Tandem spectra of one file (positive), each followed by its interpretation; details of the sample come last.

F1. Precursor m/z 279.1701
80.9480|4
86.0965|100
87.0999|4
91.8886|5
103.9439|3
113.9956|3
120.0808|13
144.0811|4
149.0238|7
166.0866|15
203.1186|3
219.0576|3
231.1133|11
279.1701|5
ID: Ion C15H23N2O3+, likely [M+H]+ of C15H22N2O3; structure open. Retention time: 3.0 min.
Ranked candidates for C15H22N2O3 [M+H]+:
  0.21 H-Leu-Phe-OH, CC(C)CC(N)C(=O)NC(Cc1ccccc1)C(=O)O
  0.12 H-Ile-Phe, CCC(C)C(N)C(=O)NC(Cc1ccccc1)C(=O)O
  0.67 other

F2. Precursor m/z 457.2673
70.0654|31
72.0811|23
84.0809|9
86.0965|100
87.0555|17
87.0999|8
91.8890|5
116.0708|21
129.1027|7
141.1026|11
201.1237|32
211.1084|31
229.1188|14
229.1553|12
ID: Peaks explained: 201.1237 C9H17N2O3+, 86.0965 C5H12N+. Ion C21H37N4O7+, likely [M+H]+ of C21H36N4O7; structure open. Retention time: 2.8 min.

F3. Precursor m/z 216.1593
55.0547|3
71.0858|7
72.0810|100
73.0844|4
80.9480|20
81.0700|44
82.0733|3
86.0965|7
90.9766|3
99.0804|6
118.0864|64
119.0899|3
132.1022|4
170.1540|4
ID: Ion C11H22NO3+, likely [M+H]+ of C11H21NO3; structure open. Likely class: Carboxylic acids and derivatives. Retention time: 3.5 min.

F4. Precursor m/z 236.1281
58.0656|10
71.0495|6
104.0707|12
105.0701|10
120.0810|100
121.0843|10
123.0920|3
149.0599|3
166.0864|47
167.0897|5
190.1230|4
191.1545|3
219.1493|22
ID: Peaks explained: 190.1230 C12H16NO+, 166.0864 C9H12NO2+, 149.0599 C9H9O2+, 120.0810 C8H10N+, 71.0495 C4H7O+. Tentative: Phe-C4:0 (C13H17NO3, [M+H]+), CCCC(=O)NC(Cc1ccccc1)C(=O)O, or a close isomer. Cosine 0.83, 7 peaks. Retention time: 3.3 min.

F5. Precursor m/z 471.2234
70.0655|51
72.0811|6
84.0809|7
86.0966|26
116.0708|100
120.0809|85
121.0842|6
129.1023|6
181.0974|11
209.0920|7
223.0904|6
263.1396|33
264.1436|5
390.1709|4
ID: Ion C24H31N4O6+, likely [M+H]+ of C24H30N4O6; structure open. Retention time: 2.9 min.
Ranked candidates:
  0.07 O=C1CCC(C(=O)N2CCCC2C(=O)NC(Cc2ccccc2)C(=O)N2CCCC2C(=O)O)N1 as [M+H]+ (in silico)
  0.05 O=C1CCC(C(=O)N2CCCC2C(=O)N2CCCC2C(=O)NC(Cc2ccccc2)C(=O)O)N1 as [M+H]+ (in silico)
  0.03 NC(CCC(=O)O)C(=O)N1CCCC1C(=O)NC(Cc1ccccc1)C(=O)N1CCCC1C(=O)O as [M+H-H2O]+ (in silico)
  0.85 other

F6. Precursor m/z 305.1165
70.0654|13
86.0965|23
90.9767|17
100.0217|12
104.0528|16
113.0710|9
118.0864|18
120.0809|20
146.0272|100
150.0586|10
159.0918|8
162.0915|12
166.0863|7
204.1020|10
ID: Ion C12H21N2O5S+, likely [M+H]+ of C12H20N2O5S; structure open. Retention time: 2.8 min.

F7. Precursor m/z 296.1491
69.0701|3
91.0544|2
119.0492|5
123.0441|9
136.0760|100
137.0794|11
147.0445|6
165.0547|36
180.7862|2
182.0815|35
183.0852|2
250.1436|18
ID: Ion C15H22NO5+, likely [M+H]+ of C15H21NO5; structure open. Likely class: Carboxylic acids and derivatives. Retention time: 3.0 min.

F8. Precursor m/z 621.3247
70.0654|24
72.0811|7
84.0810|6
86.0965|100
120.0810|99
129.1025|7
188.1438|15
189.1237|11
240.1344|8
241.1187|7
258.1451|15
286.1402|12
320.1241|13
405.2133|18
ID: Ion C29H45N6O9+, likely [M+H]+ of C29H44N6O9; structure open. Retention time: 2.9 min.

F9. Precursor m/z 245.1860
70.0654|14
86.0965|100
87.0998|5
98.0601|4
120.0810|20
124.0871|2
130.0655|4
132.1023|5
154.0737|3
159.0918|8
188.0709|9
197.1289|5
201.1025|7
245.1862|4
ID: Ion C12H25N2O3+, likely [M+H]+ of C12H24N2O3; structure open. Likely class: Carboxylic acids and derivatives. Retention time: 2.9 min.
Ranked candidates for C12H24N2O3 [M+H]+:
  0.08 Isoleucylisoleucine, CCC(C)C(N)C(=O)NC(C(=O)O)C(C)CC
  0.06 H-Leu-Ile-OH, CCC(C)C(NC(=O)C(N)CC(C)C)C(=O)O
  0.05 Leucylleucine, CC(C)CC(N)C(=O)NC(CC(C)C)C(=O)O
  0.04 H-Ile-Leu-OH, CCC(C)C(N)C(=O)NC(CC(C)C)C(=O)O
  0.77 other

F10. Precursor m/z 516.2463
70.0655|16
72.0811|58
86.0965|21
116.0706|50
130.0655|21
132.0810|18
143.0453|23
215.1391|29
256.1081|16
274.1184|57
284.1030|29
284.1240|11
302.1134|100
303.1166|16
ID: Ion C25H34N5O7+, likely [M+H]+ of C25H33N5O7; structure open. Retention time: 2.9 min.
Ranked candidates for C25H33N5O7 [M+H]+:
  0.22 CC(C)C(NC(=O)C(Cc1c[nH]c2ccccc12)NC(=O)C(N)CC(=O)O)C(=O)N1CCCC1C(=O)O (in silico)
  0.78 other

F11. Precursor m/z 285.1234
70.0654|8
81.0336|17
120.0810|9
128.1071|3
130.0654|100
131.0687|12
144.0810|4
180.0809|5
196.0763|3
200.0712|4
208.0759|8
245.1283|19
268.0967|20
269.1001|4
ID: Ion C16H17N2O3+, likely [M+H]+ of C16H16N2O3; structure open. Retention time: 2.8 min.

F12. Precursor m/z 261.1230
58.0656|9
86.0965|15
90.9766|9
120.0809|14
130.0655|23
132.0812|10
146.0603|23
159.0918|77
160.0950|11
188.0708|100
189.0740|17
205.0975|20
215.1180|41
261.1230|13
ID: Ion C14H17N2O3+, likely [M+H]+ of C14H16N2O3; structure open. Likely class: Carboxylic acids and derivatives. Retention time: 3.1 min.
Ranked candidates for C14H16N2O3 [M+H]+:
  0.12 3-(1H-indol-3-yl)-2-(propanoylamino)propanoic acid, CCC(=O)NC(Cc1c[nH]c2ccccc12)C(=O)O (in silico)
  0.88 other

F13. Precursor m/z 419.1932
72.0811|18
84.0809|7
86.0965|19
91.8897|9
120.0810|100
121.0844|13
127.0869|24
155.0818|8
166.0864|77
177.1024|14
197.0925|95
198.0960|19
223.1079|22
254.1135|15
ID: Main product ions: 197.0925 C9H13N2O3+, 120.0810 C8H10N+. Ion C20H27N4O6+, likely [M+H]+ of C20H26N4O6; structure open. Retention time: 2.8 min.

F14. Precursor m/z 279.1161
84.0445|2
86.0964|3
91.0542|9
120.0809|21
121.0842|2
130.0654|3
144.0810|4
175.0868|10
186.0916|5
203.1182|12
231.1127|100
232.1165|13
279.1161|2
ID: Fragments: 231.1127 C13H15N2O2+, 203.1182 C12H15N2O+, 175.0868 C10H11N2O+, 120.0809 C8H10N+. Ion C14H19N2O2S+, likely [M+H]+ of C14H18N2O2S; structure open. Retention time: 3.0 min.
Ranked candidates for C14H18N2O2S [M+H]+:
  0.21 3-benzyl-6-(2-methylsulfanylethyl)piperazine-2,5-dione, CSCCC1NC(=O)C(Cc2ccccc2)NC1=O (in silico)
  0.79 other

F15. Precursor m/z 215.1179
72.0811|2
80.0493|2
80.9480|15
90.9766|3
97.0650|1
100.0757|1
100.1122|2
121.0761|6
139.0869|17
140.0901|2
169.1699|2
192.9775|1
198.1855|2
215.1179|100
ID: Assigned ions: 139.0869 C7H11N2O+, 121.0761 C7H9N2+, 100.0757 C5H10NO+, 97.0650 C6H9O+, 80.0493 C5H6N+, 72.0811 C4H10N+. Ion C13H15N2O+, likely [M+H]+ of C13H14N2O; structure open. Retention time: 3.1 min.

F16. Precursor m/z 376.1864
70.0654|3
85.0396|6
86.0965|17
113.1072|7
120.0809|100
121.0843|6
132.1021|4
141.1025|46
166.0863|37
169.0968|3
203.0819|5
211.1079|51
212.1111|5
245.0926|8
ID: Ion C19H26N3O5+, likely [M+H]+ of C19H25N3O5; structure open. Retention time: 3.1 min.
Ranked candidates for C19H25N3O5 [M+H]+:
  0.22 CC(C)CC1NC(=O)C(CC(=O)NC(Cc2ccccc2)C(=O)O)NC1=O (in silico)
  0.78 other

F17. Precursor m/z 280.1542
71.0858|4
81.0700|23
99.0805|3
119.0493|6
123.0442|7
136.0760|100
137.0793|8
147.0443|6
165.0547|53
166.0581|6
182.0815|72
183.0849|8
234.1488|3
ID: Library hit: CCCCCC(=O)NC(Cc1ccc(O)cc1)C(=O)O; C15H21NO4; [M+H]+. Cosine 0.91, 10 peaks. Retention time: 3.3 min.

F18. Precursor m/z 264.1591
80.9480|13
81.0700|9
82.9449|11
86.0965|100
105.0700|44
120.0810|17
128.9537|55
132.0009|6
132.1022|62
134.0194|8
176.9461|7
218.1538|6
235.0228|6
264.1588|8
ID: Ion C15H22NO3+, likely [M+H]+ of C15H21NO3; structure open. Retention time: 3.9 min.

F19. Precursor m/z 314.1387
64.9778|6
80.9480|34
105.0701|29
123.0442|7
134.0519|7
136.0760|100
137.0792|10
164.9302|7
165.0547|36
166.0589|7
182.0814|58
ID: Fragment formulas: 182.0814 C9H12NO3+, 165.0547 C9H9O3+, 136.0760 C8H10NO+. C18H19NO4, [M+H]+: O=C(CCc1ccccc1)NC(Cc1ccc(O)cc1)C(=O)O or an isomer (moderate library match). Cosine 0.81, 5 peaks. Retention time: 3.4 min.

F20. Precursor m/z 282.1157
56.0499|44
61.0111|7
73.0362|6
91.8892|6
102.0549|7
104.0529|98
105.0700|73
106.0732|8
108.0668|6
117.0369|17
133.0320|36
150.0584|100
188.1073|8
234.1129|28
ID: Peaks explained: 150.0584 C5H12NO2S+, 105.0700 C8H9+, 104.0529 C4H10NS+, 56.0499 C3H6N+. Ion C14H20NO3S+, likely [M+H]+ of C14H19NO3S; structure open. Retention time: 3.6 min.

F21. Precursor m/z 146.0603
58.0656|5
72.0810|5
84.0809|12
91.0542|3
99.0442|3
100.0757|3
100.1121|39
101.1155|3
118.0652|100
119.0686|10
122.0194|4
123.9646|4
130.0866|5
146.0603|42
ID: The ion is C9H8NO+. Likely class: Indoles and derivatives. Retention time: 2.9 min.

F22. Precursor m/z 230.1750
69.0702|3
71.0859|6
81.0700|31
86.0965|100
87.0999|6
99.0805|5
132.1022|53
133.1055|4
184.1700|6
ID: Ion C12H24NO3+, likely [M+H]+ of C12H23NO3; structure open. Retention time: 3.8 min.

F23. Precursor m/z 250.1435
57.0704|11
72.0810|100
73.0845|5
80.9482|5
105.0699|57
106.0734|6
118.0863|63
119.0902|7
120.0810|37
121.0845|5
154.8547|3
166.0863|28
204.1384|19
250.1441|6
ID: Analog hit: FA 9:4 amide of leucine | [M+H]+ | delta -14.0157 | -CH2. That gives C14H19NO3 ([M+H]+). Probably one CH2 fewer (demethylated form or lower homolog); the site is not known. Treat the relationship as a lead only. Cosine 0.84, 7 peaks. Retention time: 3.6 min.

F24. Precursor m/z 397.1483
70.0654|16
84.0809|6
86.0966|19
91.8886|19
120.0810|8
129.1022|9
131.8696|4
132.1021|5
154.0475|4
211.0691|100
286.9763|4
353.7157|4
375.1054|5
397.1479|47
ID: Ion C18H22N4NaO5+, likely [M+Na]+ of C18H22N4O5; structure open. Another ion of the same compound would help confirm this. Retention time: 2.8 min.

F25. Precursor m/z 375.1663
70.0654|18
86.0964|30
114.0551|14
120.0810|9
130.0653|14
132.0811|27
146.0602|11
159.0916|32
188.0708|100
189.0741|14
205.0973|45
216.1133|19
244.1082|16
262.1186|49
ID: Main product ions: 262.1186 C13H16N3O3+, 205.0973 C11H13N2O2+, 188.0708 C11H10NO2+, 159.0916 C10H11N2+, 132.0811 C9H10N+, 86.0964 C5H12N+. Ion C18H23N4O5+, likely [M+H]+ of C18H22N4O5; structure open. Likely class: Polypeptides. Retention time: 2.8 min.
Ranked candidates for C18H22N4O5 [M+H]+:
  0.22 CC(=O)NC(C)C(=O)NCC(=O)NC(Cc1c[nH]c2ccccc12)C(=O)O (in silico)
  0.78 other

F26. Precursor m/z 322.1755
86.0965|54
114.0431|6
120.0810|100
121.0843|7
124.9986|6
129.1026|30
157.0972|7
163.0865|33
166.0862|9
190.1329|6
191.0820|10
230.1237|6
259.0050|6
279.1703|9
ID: Peaks explained: 163.0865 C9H11N2O+, 120.0810 C8H10N+, 86.0965 C5H12N+. Ion C16H24N3O4+, likely [M+H]+ of C16H23N3O4; structure open. Likely class: Carboxylic acids and derivatives. Retention time: 3.3 min.
Ranked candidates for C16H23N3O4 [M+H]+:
  0.07 CC(C)CC(NC(N)=O)C(=O)NC(Cc1ccccc1)C(=O)O (in silico)
  0.04 CCC(C)C(NC(N)=O)C(=O)NC(Cc1ccccc1)C(=O)O (in silico)
  0.89 other

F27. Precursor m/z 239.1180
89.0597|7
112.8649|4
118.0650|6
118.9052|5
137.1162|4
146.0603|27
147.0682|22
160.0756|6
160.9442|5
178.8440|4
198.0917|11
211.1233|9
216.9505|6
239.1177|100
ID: The ion is C15H15N2O+. Retention time: 3.2 min.

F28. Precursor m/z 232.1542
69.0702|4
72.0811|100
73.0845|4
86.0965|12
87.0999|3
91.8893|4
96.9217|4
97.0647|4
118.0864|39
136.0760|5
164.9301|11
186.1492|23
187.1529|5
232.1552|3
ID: The ion is C11H22NO4+. Likely class: Carboxylic acids and derivatives. Retention time: 3.3 min.

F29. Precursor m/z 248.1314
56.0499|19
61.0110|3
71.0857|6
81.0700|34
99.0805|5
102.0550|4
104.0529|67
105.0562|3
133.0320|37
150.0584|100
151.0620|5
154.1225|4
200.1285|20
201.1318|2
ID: Met-C6:0, C11H21NO3S, [M+H]+, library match (level 2). SMILES CCCCCC(=O)NC(CCSC)C(=O)O. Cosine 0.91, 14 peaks. Retention time: 3.5 min.

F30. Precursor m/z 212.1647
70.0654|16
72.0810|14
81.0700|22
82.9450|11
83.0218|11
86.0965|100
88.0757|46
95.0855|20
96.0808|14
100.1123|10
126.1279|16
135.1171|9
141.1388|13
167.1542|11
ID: The ion is C12H22NO2+. Retention time: 3.8 min.

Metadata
Organism: Clostridium histolytica
Instrument: Q Exactive
Preparation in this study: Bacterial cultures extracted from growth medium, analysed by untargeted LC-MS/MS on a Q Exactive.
Sample: material: bacterial culture; time: 72 h; treatment: no bile acids (control); strain: G900142225 | Hathewaya histolytica AO25
Study: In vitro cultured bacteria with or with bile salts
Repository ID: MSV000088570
